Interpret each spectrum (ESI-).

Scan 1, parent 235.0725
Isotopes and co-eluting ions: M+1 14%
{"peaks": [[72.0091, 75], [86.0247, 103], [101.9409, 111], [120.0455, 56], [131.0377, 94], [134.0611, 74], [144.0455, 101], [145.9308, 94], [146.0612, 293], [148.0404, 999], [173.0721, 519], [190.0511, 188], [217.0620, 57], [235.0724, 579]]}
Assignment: Ion C11H11N2O4-, likely [M-H]- of C11H12N2O4; structure open. Estimated probability 1.00. Eluted at 74 s. Collision energy 30.
Candidates for C11H12N2O4 [M-H]-, with the chance of each: Formylkynurenine, NC(CC(=O)c1ccccc1NC=O)C(=O)O, p=0.36; 3-(3-hydroxy-2-oxo-2,3-dihydro-1H-indol-3-yl)-alanine, NC(CC1(O)C(=O)Nc2ccccc21)C(=O)O, p=0.24; 2-amino-3-(1-hydroxy-2-oxo-3H-indol-3-yl)propanoic acid, NC(CC1C(=O)N(O)c2ccccc21)C(=O)O, p=0.10; O=C(O)C1CC2(O)c3ccccc3NC2(O)N1, p=0.09; O=C(O)C1CC2c3ccccc3N(O)C2(O)N1, p=0.08; something else, p=0.13
Peak assignments: 72.0091 C2H2NO2-; 86.0247 C3H4NO2-; 120.0455 C7H6NO-; 134.0611 C8H8NO-; 144.0455 C9H6NO- (C2H5NO3 lost); 146.0612 C9H8NO- (C2H3NO3 lost); 148.0404 C8H6NO2- (C3H5NO2 lost); 173.0721 C10H9N2O- (CH2O3 lost); 190.0511 C10H8NO3- (CH3NO lost); 217.0620 C11H9N2O3- (H2O lost); 235.0724 C11H11N2O4- precursor

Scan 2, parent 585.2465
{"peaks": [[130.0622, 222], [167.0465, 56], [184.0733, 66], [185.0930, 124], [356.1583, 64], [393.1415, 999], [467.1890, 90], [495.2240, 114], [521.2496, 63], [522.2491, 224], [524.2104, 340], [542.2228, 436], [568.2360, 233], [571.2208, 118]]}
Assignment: Unknown. Eluted at 89 s. Collision energy 30.

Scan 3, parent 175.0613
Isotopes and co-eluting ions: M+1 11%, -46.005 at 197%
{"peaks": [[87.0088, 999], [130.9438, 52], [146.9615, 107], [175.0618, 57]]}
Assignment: Ion formula C7H11O5-; adduct and structure open. Estimated probability 1.00. Eluted at 92 s. Collision energy 30.
Peak assignments: 87.0088 C3H3O3- (C4H8O2 lost); 175.0618 C7H11O5- precursor

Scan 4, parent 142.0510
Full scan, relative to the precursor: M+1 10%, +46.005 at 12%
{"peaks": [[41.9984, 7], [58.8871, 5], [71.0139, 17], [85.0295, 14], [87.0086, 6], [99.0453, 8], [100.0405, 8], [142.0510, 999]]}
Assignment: Ion formula C6H8NO3-; adduct and structure open. Estimated probability 1.00. Eluted at 84 s. Collision energy 30.
Peak assignments: 41.9984 CNO-; 71.0139 C3H3O2- (C3H5NO lost); 85.0295 C4H5O2- (C2H3NO lost); 87.0086 C3H3O3- (C3H5N lost); 99.0453 C5H7O2- (HNCO lost); 100.0405 C4H6NO2- (C2H2O lost); 142.0510 C6H8NO3- precursor

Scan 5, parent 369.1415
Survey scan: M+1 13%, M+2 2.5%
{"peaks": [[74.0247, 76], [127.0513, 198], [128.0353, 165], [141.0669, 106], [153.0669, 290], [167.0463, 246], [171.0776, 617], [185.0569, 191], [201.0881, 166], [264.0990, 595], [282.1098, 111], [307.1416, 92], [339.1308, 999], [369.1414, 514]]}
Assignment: Ion C15H21N4O7-, likely [M-H]- of C15H22N4O7; structure open. Estimated probability 1.00. Eluted at 91 s. Collision energy 30.
Candidates for C15H22N4O7 [M-H]-, with the chance of each: O=C1CCC(C(=O)NCC(=O)N2CCCC2C(=O)NC(CO)C(=O)O)N1 (in silico), p=0.22; something else, p=0.78
Peak assignments: 74.0247 C2H4NO2-; 127.0513 C5H7N2O2-; 128.0353 C5H6NO3-; 141.0669 C6H9N2O2-; 153.0669 C7H9N2O2-; 167.0463 C7H7N2O3-; 171.0776 C7H11N2O3-; 185.0569 C7H9N2O4-; 201.0881 C8H13N2O4-; 264.0990 C12H14N3O4-; 282.1098 C12H16N3O5- (C3H5NO2 lost); 307.1416 C14H19N4O4- (CH2O3 lost); 339.1308 C14H19N4O6- (CH2O lost); 369.1414 C15H21N4O7- precursor

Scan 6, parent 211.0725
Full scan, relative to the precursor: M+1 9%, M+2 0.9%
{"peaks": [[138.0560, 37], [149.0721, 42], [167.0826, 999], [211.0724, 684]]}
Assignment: Ion C9H11N2O4-, likely [M-H]- of C9H12N2O4; structure open. Estimated probability 0.99. Eluted at 90 s. Collision energy 30.
Peak assignments: 149.0721 C8H9N2O- (CH2O3 lost); 167.0826 C8H11N2O2- (CO2 lost); 211.0724 C9H11N2O4- precursor

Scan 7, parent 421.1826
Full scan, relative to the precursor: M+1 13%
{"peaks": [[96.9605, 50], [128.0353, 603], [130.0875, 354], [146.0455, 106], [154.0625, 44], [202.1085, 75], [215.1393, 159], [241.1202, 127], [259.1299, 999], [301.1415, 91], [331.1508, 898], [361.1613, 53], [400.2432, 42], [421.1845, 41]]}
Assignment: Ion C17H29N2O10-, likely [M-H]- of C17H30N2O10; structure open. Class: Carboxylic acids and derivatives. Estimated probability 0.98. Eluted at 87 s. Collision energy 30.
Candidates for C17H30N2O10 [M-H]-, with the chance of each: N-Fructosyl isoleucylglutamate, CCC(C)C(NCC1(O)OCC(O)C(O)C1O)C(=O)NC(CCC(=O)O)C(=O)O, p=0.09; CC(C)CC(NCC(=O)C(O)C(O)C(O)CO)C(=O)NC(CCC(=O)O)C(=O)O (in silico), p=0.06; CCC(C)C(NCC(=O)C(O)C(O)C(O)CO)C(=O)NC(CCC(=O)O)C(=O)O (in silico), p=0.04; CCC(C)C(NC1(CO)OCC(O)C(O)C1O)C(=O)NC(CCC(=O)O)C(=O)O, p=0.04; something else, p=0.77
Peak assignments: 128.0353 C5H6NO3-; 130.0875 C6H12NO2-; 146.0455 C5H8NO4-; 202.1085 C9H16NO4-; 215.1393 C10H19N2O3-; 241.1202 C11H17N2O4-; 259.1299 C11H19N2O5-; 301.1415 C13H21N2O6-; 331.1508 C14H23N2O7- (C3H6O3 lost); 361.1613 C15H25N2O8- (C2H4O2 lost); 421.1845 C17H29N2O10- precursor

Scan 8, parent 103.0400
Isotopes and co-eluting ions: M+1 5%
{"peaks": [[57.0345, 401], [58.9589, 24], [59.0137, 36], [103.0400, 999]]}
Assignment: Ion formula C4H7O3-; adduct and structure open. Estimated probability 1.00. Eluted at 88 s. Collision energy 30.
Peak assignments: 57.0345 C3H5O- (CH2O2 lost); 59.0137 C2H3O2- (C2H4O lost); 103.0400 C4H7O3- precursor

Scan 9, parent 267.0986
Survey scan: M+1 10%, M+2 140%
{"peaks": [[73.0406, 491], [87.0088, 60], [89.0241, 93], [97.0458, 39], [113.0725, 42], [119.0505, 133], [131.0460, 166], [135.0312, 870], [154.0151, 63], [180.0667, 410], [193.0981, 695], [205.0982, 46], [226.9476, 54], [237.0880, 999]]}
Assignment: Ion formula C12H15N2O5-; adduct and structure open. Class: Carboxylic acids and derivatives. Possibly formed in the source. Estimated probability 1.00. Eluted at 87 s. Collision energy 30.
Peak assignments: 73.0406 C2H5N2O-; 87.0088 C3H3O3-; 89.0241 C3H5O3-; 113.0725 C5H9N2O-; 119.0505 C8H7O-; 131.0460 C4H7N2O3-; 154.0151 C6H4NO4-; 180.0667 C9H10NO3- (C3H5NO2 lost); 193.0981 C10H13N2O2- (C2H2O3 lost); 205.0982 C11H13N2O2- (CH2O3 lost); 237.0880 C11H13N2O4- (CH2O lost)

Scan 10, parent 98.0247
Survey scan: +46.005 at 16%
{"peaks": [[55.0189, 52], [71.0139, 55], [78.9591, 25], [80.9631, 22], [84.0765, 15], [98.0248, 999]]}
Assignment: Ion C4H4NO2-, likely [M-H]- of C4H5NO2; structure open. Estimated probability 0.99. Eluted at 80 s. Collision energy 30.
Candidates for C4H5NO2 [M-H]-, with the chance of each: Succinimide, O=C1CCC(=O)N1, p=0.39; 1-hydroxyiminobut-3-en-2-one, C=CC(=O)C=NO, p=0.05; something else, p=0.56
Peak assignments: 55.0189 C3H3O- (HNCO lost); 71.0139 C3H3O2- (HCN lost); 98.0248 C4H4NO2- precursor

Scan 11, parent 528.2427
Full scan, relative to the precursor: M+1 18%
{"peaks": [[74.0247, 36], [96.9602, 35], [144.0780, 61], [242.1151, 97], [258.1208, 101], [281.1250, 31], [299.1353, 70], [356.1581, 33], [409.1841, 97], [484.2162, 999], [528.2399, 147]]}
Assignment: Ion C21H34N7O9-, likely [M-H]- of C21H35N7O9; structure open. Class: Polypeptides. Estimated probability 0.99. Eluted at 83 s. Collision energy 30.
Peak assignments: 144.0780 C5H10N3O2-; 258.1208 C9H16N5O4-; 409.1841 C17H25N6O6-; 484.2162 C19H30N7O8- (C2H4O lost); 528.2399 C21H34N7O9- precursor

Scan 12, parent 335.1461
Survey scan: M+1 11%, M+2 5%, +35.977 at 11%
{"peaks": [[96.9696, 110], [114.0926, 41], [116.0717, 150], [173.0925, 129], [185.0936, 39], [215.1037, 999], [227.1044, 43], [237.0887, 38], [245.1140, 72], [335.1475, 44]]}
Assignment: Ion C13H23N2O8-, likely [M-H]- of C13H24N2O8; structure open. Class: Carboxylic acids and derivatives. Estimated probability 0.99. Eluted at 92 s. Collision energy 30.
Candidates for C13H24N2O8 [M-H]-, with the chance of each: CC(C)C(NC(=O)CNC(C=O)C(O)C(O)C(O)CO)C(=O)O (in silico), p=0.09; CC(C)C(NC(=O)CNC1OC(CO)C(O)C(O)C1O)C(=O)O (in silico), p=0.03; something else, p=0.88
Peak assignments: 114.0926 C6H12NO-; 116.0717 C5H10NO2-; 173.0925 C7H13N2O3-; 215.1037 C9H15N2O4-; 227.1044 C10H15N2O4-; 245.1140 C10H17N2O5- (C3H6O3 lost); 335.1475 C13H23N2O8- precursor

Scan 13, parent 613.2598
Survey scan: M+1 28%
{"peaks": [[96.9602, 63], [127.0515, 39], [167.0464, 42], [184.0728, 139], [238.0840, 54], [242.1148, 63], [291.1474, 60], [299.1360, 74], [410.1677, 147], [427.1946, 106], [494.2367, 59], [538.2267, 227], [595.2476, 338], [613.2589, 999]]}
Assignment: Ion C24H37N8O11-, likely [M-H]- of C24H38N8O11; structure open. Class: Polypeptides. Estimated probability 0.98. Eluted at 75 s. Collision energy 30.
Peak assignments: 127.0515 C5H7N2O2-; 167.0464 C7H7N2O3-; 184.0728 C7H10N3O3-; 242.1148 C10H16N3O4-; 291.1474 C16H21NO4-•; 299.1360 C12H19N4O5-; 538.2267 C22H32N7O9- (C2H5NO2 lost); 595.2476 C24H35N8O10- (H2O lost); 613.2589 C24H37N8O11- precursor

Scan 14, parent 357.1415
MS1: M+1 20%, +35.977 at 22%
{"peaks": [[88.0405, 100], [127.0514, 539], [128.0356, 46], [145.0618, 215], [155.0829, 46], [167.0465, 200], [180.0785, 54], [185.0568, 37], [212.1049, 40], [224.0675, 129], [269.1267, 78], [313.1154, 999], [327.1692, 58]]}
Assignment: Ion C14H21N4O7-, likely [M-H]- of C14H22N4O7; structure open. Class: Polypeptides. Estimated probability 0.96. Eluted at 83 s. Collision energy 30.
Candidates for C14H22N4O7 [M-H]-, with the chance of each: CC(NC(=O)C(NC(=O)CNC(=O)C1CCC(=O)N1)C(C)O)C(=O)O (in silico), p=0.14; CC(NC(=O)CNC(=O)C(NC(=O)C1CCC(=O)N1)C(C)O)C(=O)O (in silico), p=0.03; something else, p=0.83
Peak assignments: 88.0405 C3H6NO2-; 127.0514 C5H7N2O2-; 128.0356 C5H6NO3-; 145.0618 C5H9N2O3-; 155.0829 C7H11N2O2-; 167.0465 C7H7N2O3-; 180.0785 C8H10N3O2-; 212.1049 C9H14N3O3-; 224.0675 C9H10N3O4-; 313.1154 C12H17N4O6- (C2H4O lost)

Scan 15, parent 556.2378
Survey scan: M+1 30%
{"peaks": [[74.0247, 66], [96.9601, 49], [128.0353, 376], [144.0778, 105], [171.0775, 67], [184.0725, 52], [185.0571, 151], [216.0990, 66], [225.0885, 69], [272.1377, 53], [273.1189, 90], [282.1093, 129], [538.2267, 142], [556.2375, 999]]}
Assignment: Ion formula C22H34N7O10-; adduct and structure open. Estimated probability 0.90. Eluted at 76 s. Collision energy 30.
Peak assignments: 74.0247 C2H4NO2-; 128.0353 C5H6NO3-; 144.0778 C5H10N3O2-; 171.0775 C7H11N2O3-; 184.0725 C7H10N3O3-; 185.0571 C7H9N2O4-; 216.0990 C8H14N3O4-; 272.1377 C12H20N2O5-•; 273.1189 C9H21O9-; 282.1093 C12H16N3O5-; 538.2267 C22H32N7O9- (H2O lost); 556.2375 C22H34N7O10- precursor

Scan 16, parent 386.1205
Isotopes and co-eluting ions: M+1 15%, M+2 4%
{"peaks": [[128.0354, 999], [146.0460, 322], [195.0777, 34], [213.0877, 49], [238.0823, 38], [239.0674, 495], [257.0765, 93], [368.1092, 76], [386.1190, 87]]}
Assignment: Ion formula C15H20N3O9-; adduct and structure open. Estimated probability 0.99. Eluted at 75 s. Collision energy 30.
Peak assignments: 128.0354 C5H6NO3-; 146.0460 C5H8NO4-; 213.0877 C9H13N2O4-; 239.0674 C10H11N2O5-; 368.1092 C15H18N3O8- (H2O lost); 386.1190 C15H20N3O9- precursor

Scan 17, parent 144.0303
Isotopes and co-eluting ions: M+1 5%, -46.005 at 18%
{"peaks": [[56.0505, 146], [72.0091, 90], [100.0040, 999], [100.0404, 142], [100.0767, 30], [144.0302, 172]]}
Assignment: Ion formula C5H6NO4-; adduct and structure open. Estimated probability 1.00. Eluted at 71 s. Collision energy 30.
Peak assignments: 56.0505 C3H6N- (C2O4 lost); 72.0091 C2H2NO2- (C3H4O2 lost); 100.0040 C3H2NO3- (C2H4O lost); 100.0404 C4H6NO2- (CO2 lost); 144.0302 C5H6NO4- precursor

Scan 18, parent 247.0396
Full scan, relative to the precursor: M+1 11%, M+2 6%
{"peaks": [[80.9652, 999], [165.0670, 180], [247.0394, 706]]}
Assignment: Ion C8H11N2O5S-, likely [M-H]- of C8H12N2O5S; structure open. Estimated probability 1.00. Eluted at 78 s. Collision energy 30.
Peak assignments: 80.9652 HO3S-; 165.0670 C8H9N2O2- (H2O3S lost); 247.0394 C8H11N2O5S- precursor

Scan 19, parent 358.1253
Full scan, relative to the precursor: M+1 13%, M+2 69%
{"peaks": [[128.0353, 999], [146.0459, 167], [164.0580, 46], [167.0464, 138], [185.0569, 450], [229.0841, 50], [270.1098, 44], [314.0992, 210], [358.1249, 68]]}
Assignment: Ion C14H20N3O8-, likely [M-H]- of C14H21N3O8; structure open. Estimated probability 0.97. Eluted at 72 s. Collision energy 30.
Candidates for C14H21N3O8 [M-H]-, with the chance of each: CC(O)C(NC(=O)C1CCC(=O)N1)C(=O)NC(CCC(=O)O)C(=O)O (in silico), p=0.19; something else, p=0.81
Peak assignments: 128.0353 C5H6NO3-; 146.0459 C5H8NO4-; 167.0464 C7H7N2O3-; 185.0569 C7H9N2O4-; 270.1098 C11H16N3O5- (C3H4O3 lost); 314.0992 C12H16N3O7- (C2H4O lost); 358.1249 C14H20N3O8- precursor

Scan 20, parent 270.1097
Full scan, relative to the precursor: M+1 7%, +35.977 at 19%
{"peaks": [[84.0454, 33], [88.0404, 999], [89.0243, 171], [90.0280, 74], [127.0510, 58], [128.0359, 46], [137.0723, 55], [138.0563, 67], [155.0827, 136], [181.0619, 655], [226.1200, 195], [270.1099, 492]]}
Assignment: Ion formula C11H16N3O5-; adduct and structure open. Estimated probability 1.00. Eluted at 79 s. Collision energy 30.
Peak assignments: 88.0404 C3H6NO2-; 89.0243 C3H5O3-; 127.0510 C5H7N2O2-; 128.0359 C5H6NO3-; 137.0723 C7H9N2O-; 138.0563 C7H8NO2-; 155.0827 C7H11N2O2-; 181.0619 C8H9N2O3- (C3H7NO2 lost); 226.1200 C10H16N3O3- (CO2 lost); 270.1099 C11H16N3O5- precursor

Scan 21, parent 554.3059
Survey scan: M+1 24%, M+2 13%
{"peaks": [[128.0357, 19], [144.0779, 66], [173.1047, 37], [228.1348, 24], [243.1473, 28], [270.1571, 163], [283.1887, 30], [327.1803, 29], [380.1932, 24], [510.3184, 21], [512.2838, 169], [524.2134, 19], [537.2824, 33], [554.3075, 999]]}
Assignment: Ion C23H40N9O7-, likely [M-H]- of C23H41N9O7; structure open. Class: Polypeptides. Estimated probability 0.99. Eluted at 89 s. Collision energy 30.
Peak assignments: 128.0357 C5H6NO3-; 144.0779 C5H10N3O2-; 173.1047 C6H13N4O2-; 228.1348 C10H18N3O3-; 270.1571 C11H20N5O3-; 283.1887 C12H23N6O2-; 327.1803 C15H25N3O5-•; 380.1932 C17H26N5O5-; 512.2838 C22H38N7O7- (CH2N2 lost); 554.3075 C23H40N9O7- precursor

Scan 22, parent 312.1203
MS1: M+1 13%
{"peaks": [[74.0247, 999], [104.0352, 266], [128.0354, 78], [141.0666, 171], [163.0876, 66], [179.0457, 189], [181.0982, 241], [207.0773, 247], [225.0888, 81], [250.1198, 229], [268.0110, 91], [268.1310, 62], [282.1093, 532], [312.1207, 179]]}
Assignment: Ion C13H18N3O6-, likely [M-H]- of C13H19N3O6; structure open. Estimated probability 0.99. Eluted at 89 s. Collision energy 30.
Candidates for C13H19N3O6 [M-H]-, with the chance of each: O=C1CCC(C(=O)N2CCCC2C(=O)NC(CO)C(=O)O)N1 (in silico), p=0.14; O=C(CCC1NC(=O)C2CCCN2C1=O)NC(CO)C(=O)O (in silico), p=0.06; something else, p=0.80
Peak assignments: 74.0247 C2H4NO2-; 104.0352 C3H6NO3-; 128.0354 C5H6NO3-; 141.0666 C6H9N2O2-; 163.0876 C9H11N2O-; 179.0457 C8H7N2O3-; 181.0982 C9H13N2O2-; 207.0773 C10H11N2O3-; 225.0888 C10H13N2O4- (C3H5NO2 lost); 250.1198 C12H16N3O3- (CH2O3 lost); 268.1310 C12H18N3O4- (CO2 lost); 282.1093 C12H16N3O5- (CH2O lost); 312.1207 C13H18N3O6- precursor

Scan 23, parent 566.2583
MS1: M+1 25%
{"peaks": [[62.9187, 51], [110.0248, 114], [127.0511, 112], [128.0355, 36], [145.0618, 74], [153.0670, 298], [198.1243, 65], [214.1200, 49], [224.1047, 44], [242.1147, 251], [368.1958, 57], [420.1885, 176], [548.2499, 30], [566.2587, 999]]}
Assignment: Ion C24H36N7O9-, likely [M-H]- of C24H37N7O9; structure open. Class: Polypeptides. Estimated probability 0.97. Eluted at 76 s. Collision energy 30.
Peak assignments: 110.0248 C5H4NO2-; 127.0511 C5H7N2O2-; 128.0355 C5H6NO3-; 145.0618 C5H9N2O3-; 153.0670 C7H9N2O2-; 198.1243 C9H16N3O2-; 214.1200 C9H16N3O3-; 224.1047 C10H14N3O3-; 242.1147 C10H16N3O4-; 420.1885 C19H26N5O6-; 566.2587 C24H36N7O9- precursor

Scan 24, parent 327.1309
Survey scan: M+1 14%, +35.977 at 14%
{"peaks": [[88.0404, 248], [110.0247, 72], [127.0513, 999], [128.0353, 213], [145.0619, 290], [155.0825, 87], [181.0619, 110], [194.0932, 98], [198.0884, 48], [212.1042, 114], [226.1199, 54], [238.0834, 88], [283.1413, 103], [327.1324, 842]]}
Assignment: Ion C13H19N4O6-, likely [M-H]- of C13H20N4O6; structure open. Estimated probability 0.95. Eluted at 87 s. Collision energy 30.
Peak assignments: 88.0404 C3H6NO2-; 110.0247 C5H4NO2-; 127.0513 C5H7N2O2-; 128.0353 C5H6NO3-; 145.0619 C5H9N2O3-; 155.0825 C7H11N2O2-; 181.0619 C8H9N2O3-; 194.0932 C9H12N3O2-; 198.0884 C8H12N3O3-; 212.1042 C9H14N3O3-; 226.1199 C10H16N3O3-; 238.0834 C10H12N3O4- (C3H7NO2 lost); 283.1413 C12H19N4O4- (CO2 lost); 327.1324 C13H19N4O6- precursor

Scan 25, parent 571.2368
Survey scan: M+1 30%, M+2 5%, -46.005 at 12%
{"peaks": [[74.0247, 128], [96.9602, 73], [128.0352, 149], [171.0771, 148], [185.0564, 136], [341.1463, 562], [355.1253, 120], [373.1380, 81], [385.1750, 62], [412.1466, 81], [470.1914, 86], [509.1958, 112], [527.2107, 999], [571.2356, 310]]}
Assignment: Ion formula C23H35N6O11-; adduct and structure open. Estimated probability 0.99. Eluted at 73 s. Collision energy 30.
Peak assignments: 74.0247 C2H4NO2-; 128.0352 C5H6NO3-; 171.0771 C7H11N2O3-; 185.0564 C7H9N2O4-; 412.1466 C16H22N5O8-; 527.2107 C21H31N6O10- (C2H4O lost); 571.2356 C23H35N6O11- precursor

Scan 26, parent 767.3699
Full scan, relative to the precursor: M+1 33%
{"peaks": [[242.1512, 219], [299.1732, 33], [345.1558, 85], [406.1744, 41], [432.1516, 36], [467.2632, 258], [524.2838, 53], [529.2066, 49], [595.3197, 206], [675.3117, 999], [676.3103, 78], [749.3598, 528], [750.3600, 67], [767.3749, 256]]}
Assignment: Unknown. Eluted at 83 s. Collision energy 30.

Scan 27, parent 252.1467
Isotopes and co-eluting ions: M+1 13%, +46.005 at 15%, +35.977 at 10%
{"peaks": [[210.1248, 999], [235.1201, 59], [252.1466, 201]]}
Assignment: Ion formula C11H18N5O2-; adduct and structure open. Estimated probability 1.00. Eluted at 82 s. Collision energy 30.
Peak assignments: 210.1248 C10H16N3O2- (CH2N2 lost); 235.1201 C11H15N4O2- (NH3 lost); 252.1466 C11H18N5O2- precursor

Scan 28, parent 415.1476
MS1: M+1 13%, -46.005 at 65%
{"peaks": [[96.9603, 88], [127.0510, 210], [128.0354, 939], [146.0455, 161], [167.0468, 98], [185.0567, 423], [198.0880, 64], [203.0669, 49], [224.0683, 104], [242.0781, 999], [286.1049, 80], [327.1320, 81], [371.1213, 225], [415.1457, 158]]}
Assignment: Ion formula C16H23N4O9-; adduct and structure open. Estimated probability 1.00. Eluted at 74 s. Collision energy 30.
Peak assignments: 127.0510 C5H7N2O2-; 128.0354 C5H6NO3-; 146.0455 C5H8NO4-; 167.0468 C7H7N2O3-; 185.0567 C7H9N2O4-; 198.0880 C8H12N3O3-; 203.0669 C7H11N2O5-; 224.0683 C9H10N3O4-; 242.0781 C9H12N3O5-; 286.1049 C11H16N3O6-; 327.1320 C13H19N4O6- (C3H4O3 lost); 371.1213 C14H19N4O8- (C2H4O lost); 415.1457 C16H23N4O9- precursor

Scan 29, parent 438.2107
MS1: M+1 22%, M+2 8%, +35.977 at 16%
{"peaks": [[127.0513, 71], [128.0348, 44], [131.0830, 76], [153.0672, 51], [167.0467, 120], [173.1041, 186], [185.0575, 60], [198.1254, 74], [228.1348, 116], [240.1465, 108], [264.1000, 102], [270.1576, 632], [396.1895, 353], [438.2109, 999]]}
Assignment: Ion C18H28N7O6-, likely [M-H]- of C18H29N7O6; structure open. Class: Polypeptides. Estimated probability 0.99. Eluted at 83 s. Collision energy 30.
Candidates for C18H29N7O6 [M-H]-, with the chance of each: N=C(N)NCCCC(NC(=O)C1CCCN1C(=O)CNC(=O)C1CCC(=O)N1)C(=O)O (in silico), p=0.19; something else, p=0.81
Peak assignments: 127.0513 C5H7N2O2-; 128.0348 C5H6NO3-; 131.0830 C5H11N2O2-; 153.0672 C7H9N2O2-; 167.0467 C7H7N2O3-; 173.1041 C6H13N4O2-; 198.1254 C9H16N3O2-; 228.1348 C10H18N3O3-; 240.1465 C10H18N5O2-; 270.1576 C11H20N5O3-; 396.1895 C17H26N5O6- (CH2N2 lost); 438.2109 C18H28N7O6- precursor

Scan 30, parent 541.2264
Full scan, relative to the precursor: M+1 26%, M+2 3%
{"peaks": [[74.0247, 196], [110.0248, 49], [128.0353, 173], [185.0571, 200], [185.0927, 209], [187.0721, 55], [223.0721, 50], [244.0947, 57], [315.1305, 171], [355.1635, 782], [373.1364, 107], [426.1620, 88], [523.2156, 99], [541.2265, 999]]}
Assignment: Ion formula C22H33N6O10-; adduct and structure open. Estimated probability 0.99. Eluted at 86 s. Collision energy 30.
Peak assignments: 74.0247 C2H4NO2-; 110.0248 C5H4NO2-; 128.0353 C5H6NO3-; 185.0571 C7H9N2O4-; 185.0927 C8H13N2O3-; 187.0721 C7H11N2O4-; 223.0721 C10H11N2O4-; 244.0947 C9H14N3O5-; 373.1364 C14H21N4O8-; 426.1620 C17H24N5O8-; 523.2156 C22H31N6O9- (H2O lost); 541.2265 C22H33N6O10- precursor

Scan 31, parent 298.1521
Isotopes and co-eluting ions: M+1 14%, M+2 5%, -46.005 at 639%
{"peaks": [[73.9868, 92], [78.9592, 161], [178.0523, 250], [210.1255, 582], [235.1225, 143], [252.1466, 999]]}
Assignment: Ion formula C12H20N5O4-; adduct and structure open. Estimated probability 0.99. Eluted at 80 s. Collision energy 30.
Peak assignments: 210.1255 C10H16N3O2- (C2H4N2O2 lost); 252.1466 C11H18N5O2- (CH2O2 lost)

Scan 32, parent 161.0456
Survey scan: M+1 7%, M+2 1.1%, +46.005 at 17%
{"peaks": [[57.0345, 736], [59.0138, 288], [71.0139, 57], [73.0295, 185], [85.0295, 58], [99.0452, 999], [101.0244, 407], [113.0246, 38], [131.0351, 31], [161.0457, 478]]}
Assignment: Meglutol, C6H10O5, [M-H]-, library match (level 2). SMILES CC(O)(CC(=O)O)CC(=O)O. Belongs to Fatty Acyls. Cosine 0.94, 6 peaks. Eluted at 73 s. Collision energy 30.
Peak assignments: 57.0345 C3H5O-; 59.0138 C2H3O2- acetate or sugar cross-ring ion; 73.0295 C3H5O2- (C3H4O3 lost); 99.0452 C5H7O2- (CH2O3 lost); 101.0244 C4H5O3- (*C(C)(O)CC(=O)O); 161.0457 C6H9O5- precursor

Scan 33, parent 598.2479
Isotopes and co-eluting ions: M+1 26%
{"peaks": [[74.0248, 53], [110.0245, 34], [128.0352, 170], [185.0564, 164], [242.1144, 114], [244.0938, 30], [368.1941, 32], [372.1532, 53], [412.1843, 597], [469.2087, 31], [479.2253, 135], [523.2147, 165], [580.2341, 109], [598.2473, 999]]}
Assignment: Ion formula C24H36N7O11-; adduct and structure open. Estimated probability 0.93. Eluted at 87 s. Collision energy 30.
Peak assignments: 74.0248 C2H4NO2-; 110.0245 C5H4NO2-; 128.0352 C5H6NO3-; 185.0564 C7H9N2O4-; 242.1144 C10H16N3O4-; 244.0938 C9H14N3O5-; 368.1941 C16H26N5O5-; 372.1532 C14H22N5O7-; 412.1843 C17H26N5O7-; 523.2147 C22H31N6O9- (C2H5NO2 lost); 598.2473 C24H36N7O11- precursor

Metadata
Organism: Lacticaseibacillus casei
Instrument: Thermo Orbitrap Exploris 120
Run details: method: negative ion mode, reversed phase; medium: MRS; dose: 1.5 mM; treatment: hydrogen peroxide oxidative stress; material: bacterial cells; genotype: wild type; time: 2 hours
Dataset: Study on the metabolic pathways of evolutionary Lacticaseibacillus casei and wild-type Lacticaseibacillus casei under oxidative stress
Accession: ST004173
